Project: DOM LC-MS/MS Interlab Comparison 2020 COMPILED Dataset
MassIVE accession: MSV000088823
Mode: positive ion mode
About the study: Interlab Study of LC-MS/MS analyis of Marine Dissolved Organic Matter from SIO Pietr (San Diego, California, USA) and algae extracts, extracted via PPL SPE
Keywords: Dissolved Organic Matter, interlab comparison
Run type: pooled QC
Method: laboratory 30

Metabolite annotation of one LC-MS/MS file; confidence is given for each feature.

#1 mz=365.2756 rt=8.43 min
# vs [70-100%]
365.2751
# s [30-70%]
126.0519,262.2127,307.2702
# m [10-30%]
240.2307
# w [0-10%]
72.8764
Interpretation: Lauramidopropyl betaine, CCCCCCCCCCCC(=O)NCCC[N+](C)(C)CC(=O)[O-] or a close isomer (C19H38N2O3, [M+Na]+). (p = 0.94).
Fragment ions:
  126.0519: C4H9NNaO2+
  240.2307: C15H30NO+
  262.2127: C15H29NNaO+
  307.2702: C17H36N2NaO+
  365.2751: C19H38N2NaO3+ (precursor)
Structure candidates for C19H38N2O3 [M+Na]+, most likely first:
  Lauramidopropyl betaine, CCCCCCCCCCCC(=O)NCCC[N+](C)(C)CC(=O)[O-]: 94%
  something else: 6%

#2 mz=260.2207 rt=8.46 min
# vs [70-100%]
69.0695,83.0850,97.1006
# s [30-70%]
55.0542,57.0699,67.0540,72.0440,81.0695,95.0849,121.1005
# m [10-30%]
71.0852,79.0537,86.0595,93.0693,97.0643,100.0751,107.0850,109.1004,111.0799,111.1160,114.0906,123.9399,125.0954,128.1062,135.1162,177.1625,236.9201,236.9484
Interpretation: The ion is C14H30NO3+. (p = 1.00).
Fragment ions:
  55.0542: C4H7+
  57.0699: C4H9+
  67.0540: C5H7+
  69.0695: C5H9+
  71.0852: C5H11+
  72.0440: C3H6NO+
  79.0537: C6H7+
  81.0695: C6H9+
  83.0850: C6H11+
  86.0595: C4H8NO+
  93.0693: C7H9+
  95.0849: C7H11+
  97.0643: C6H9O+
  97.1006: C7H13+
  100.0751: C5H10NO+
  107.0850: C8H11+
  109.1004: C8H13+
  111.0799: C7H11O+
  111.1160: C8H15+
  114.0906: C6H12NO+
  121.1005: C9H13+
  125.0954: C8H13O+
  128.1062: C7H14NO+
  135.1162: C10H15+
  177.1625: C13H21+

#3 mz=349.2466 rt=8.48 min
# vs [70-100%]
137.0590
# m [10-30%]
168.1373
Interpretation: C20H33N2O3+; most likely C20H32N2O3 as [M+H]+. No structure assigned. (p = 0.79).
Fragment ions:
  137.0590: C8H9O2+
  168.1373: C10H18NO+

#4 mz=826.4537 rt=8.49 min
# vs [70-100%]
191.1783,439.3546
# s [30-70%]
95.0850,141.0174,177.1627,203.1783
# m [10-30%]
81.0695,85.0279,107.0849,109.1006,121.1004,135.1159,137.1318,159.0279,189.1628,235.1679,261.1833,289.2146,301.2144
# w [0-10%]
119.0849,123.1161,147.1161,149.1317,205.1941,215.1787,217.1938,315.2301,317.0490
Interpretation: Level 3: related to the [M+NH4]+ ion of Zingibroside R1, CC1(C)CCC2(C(=O)O)CCC3(C)C(=CCC4C5(C)CCC(OC6OC(C(=O)O)C(O)C(O)C6OC6OC(CO)C(O)C(O)C6O)C(C)(C)C5CCC43C)C2C1, with +O -H2 (+13.9793 Da). So [M+NH4]+ of C42H64O15. Suggests CH2 oxidized to a carbonyl. The scaffold is a hypothesis.
Fragment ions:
  81.0695: C6H9+
  85.0279: C4H5O2+
  95.0850: C7H11+
  107.0849: C8H11+
  109.1006: C8H13+
  119.0849: C9H11+
  121.1004: C9H13+
  123.1161: C9H15+
  135.1159: C10H15+
  137.1318: C10H17+
  141.0174: C6H5O4+
  147.1161: C11H15+
  149.1317: C11H17+
  159.0279: C6H7O5+
  177.1627: C13H21+
  189.1628: C14H21+
  191.1783: C14H23+
  203.1783: C15H23+
  205.1941: C15H25+
  215.1787: C16H23+
  217.1938: C16H25+
  235.1679: C15H23O2+
  261.1833: C17H25O2+
  439.3546: C30H47O2+

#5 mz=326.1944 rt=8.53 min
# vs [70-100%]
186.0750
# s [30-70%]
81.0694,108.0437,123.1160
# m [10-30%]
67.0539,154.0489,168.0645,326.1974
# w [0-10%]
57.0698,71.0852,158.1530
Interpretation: The ion is C17H28NO5+. (p = 0.97).
Fragment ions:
  57.0698: C4H9+
  67.0539: C5H7+
  71.0852: C5H11+
  81.0694: C6H9+
  108.0437: C6H6NO+
  123.1160: C9H15+
  154.0489: C7H8NO3+
  158.1530: C9H20NO+
  168.0645: C8H10NO3+
  186.0750: C8H12NO4+
  326.1974: C17H28NO5+ (precursor)

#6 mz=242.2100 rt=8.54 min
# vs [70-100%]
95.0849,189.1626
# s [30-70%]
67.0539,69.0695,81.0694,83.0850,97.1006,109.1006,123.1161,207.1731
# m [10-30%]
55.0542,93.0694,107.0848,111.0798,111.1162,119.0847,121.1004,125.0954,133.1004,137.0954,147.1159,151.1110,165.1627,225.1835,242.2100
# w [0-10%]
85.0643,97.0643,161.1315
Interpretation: The ion is C14H28NO2+. (p = 1.00).
Fragment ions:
  55.0542: C4H7+
  67.0539: C5H7+
  69.0695: C5H9+
  81.0694: C6H9+
  83.0850: C6H11+
  85.0643: C5H9O+
  93.0694: C7H9+
  95.0849: C7H11+
  97.0643: C6H9O+
  97.1006: C7H13+
  107.0848: C8H11+
  109.1006: C8H13+
  111.0798: C7H11O+
  111.1162: C8H15+
  119.0847: C9H11+
  121.1004: C9H13+
  123.1161: C9H15+
  125.0954: C8H13O+
  133.1004: C10H13+
  147.1159: C11H15+
  161.1315: C12H17+
  165.1627: C12H21+
  189.1626: C14H21+
  207.1731: C14H23O+
  225.1835: C14H25O2+
  242.2100: C14H28NO2+ (precursor)

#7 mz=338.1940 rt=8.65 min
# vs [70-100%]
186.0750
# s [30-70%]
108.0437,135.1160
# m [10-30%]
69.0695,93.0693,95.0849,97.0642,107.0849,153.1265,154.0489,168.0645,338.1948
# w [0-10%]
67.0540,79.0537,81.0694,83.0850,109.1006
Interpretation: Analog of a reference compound (COC(=O)C(OC(=O)CCCCCCCCCO)c1ccccc1); mass difference +0.9952, +N -CH. That gives C18H27NO5 ([M+H]+). The link is tentative.
Fragment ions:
  67.0540: C5H7+
  69.0695: C5H9+
  79.0537: C6H7+
  81.0694: C6H9+
  83.0850: C6H11+
  93.0693: C7H9+
  95.0849: C7H11+
  97.0642: C6H9O+
  107.0849: C8H11+
  108.0437: C6H6NO+
  109.1006: C8H13+
  135.1160: C10H15+
  153.1265: C10H17O+
  168.0645: C8H10NO3+
  338.1948: C18H28NO5+ (precursor)

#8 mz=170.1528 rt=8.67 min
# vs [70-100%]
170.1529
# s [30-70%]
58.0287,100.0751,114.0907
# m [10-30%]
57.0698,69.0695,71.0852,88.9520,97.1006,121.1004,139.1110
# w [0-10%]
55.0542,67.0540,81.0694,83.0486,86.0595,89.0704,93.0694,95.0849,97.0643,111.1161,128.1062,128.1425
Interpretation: The ion is C10H20NO+. (p = 1.00).
Fragment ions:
  55.0542: C4H7+
  57.0698: C4H9+
  58.0287: C2H4NO+
  67.0540: C5H7+
  69.0695: C5H9+
  71.0852: C5H11+
  81.0694: C6H9+
  83.0486: C5H7O+
  86.0595: C4H8NO+
  93.0694: C7H9+
  95.0849: C7H11+
  97.0643: C6H9O+
  97.1006: C7H13+
  100.0751: C5H10NO+
  111.1161: C8H15+
  114.0907: C6H12NO+
  121.1004: C9H13+
  128.1062: C7H14NO+
  128.1425: C8H18N+
  139.1110: C9H15O+
  170.1529: C10H20NO+ (precursor)
